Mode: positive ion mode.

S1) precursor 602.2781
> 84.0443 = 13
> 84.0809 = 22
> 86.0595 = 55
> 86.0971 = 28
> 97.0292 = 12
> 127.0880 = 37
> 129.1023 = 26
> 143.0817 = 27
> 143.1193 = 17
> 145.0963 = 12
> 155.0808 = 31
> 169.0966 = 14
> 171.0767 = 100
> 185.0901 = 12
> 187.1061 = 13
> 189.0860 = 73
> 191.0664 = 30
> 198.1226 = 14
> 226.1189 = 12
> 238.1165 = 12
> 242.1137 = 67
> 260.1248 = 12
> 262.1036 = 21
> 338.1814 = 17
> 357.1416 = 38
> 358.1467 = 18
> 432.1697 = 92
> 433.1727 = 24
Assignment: Main product ions: 432.1697 C11H26N7O11+, 357.1416 C14H21N4O7+, 171.0767 C7H11N2O3+, 155.0808 C7H11N2O2+, 86.0971 C5H12N+, 86.0595 C4H8NO+. Likely formula C24H39N7O11 ([M+H]+, ion C24H40N7O11+). Estimated probability 0.94. tR 137 s.

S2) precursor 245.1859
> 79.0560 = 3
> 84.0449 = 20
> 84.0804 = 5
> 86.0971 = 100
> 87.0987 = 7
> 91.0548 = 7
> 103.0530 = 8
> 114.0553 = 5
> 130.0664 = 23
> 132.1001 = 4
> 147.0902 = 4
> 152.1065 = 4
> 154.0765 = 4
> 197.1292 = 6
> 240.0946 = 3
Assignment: Main product ions: 86.0971 C5H12N+, 84.0449 C4H6NO+. Likely formula C12H24N2O3 ([M+H]+, ion C12H25N2O3+). Estimated probability 0.91. tR 147 s.

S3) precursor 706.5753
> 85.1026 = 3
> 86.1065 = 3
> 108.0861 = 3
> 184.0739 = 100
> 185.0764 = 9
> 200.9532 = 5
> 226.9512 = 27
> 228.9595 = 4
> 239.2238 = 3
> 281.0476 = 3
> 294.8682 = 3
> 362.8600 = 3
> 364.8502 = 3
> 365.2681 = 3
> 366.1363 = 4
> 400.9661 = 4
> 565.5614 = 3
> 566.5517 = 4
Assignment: Lipid: PC O-31:0 (C39H80NO7P, [M+H]+). tR 393 s.

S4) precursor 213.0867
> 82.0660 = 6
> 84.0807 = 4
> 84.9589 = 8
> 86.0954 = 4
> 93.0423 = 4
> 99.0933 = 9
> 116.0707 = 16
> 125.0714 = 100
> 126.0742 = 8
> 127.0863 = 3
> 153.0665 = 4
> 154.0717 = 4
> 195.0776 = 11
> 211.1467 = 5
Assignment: Fragment formulas: 125.0714 C6H9N2O+, 116.0707 C5H10NO2+. Likely formula C9H12N2O4 ([M+H]+, ion C9H13N2O4+). Estimated probability 0.92. tR 62 s.
Possible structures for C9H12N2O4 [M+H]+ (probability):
  O=C(O)CC1NC(=O)C2CCCN2C1=O: 0.52
  not listed: 0.48

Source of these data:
Instrument: maXis
Study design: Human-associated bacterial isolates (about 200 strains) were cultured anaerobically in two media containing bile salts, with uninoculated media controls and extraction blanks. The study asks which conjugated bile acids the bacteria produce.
Medium: fecal culture medium with bile salts
Method: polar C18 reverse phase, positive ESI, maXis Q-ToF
Strain: Propionibacterium acnes HL110PA4
Extract: methanol
Run type: medium control
Time: 72 h anaerobic incubation
Data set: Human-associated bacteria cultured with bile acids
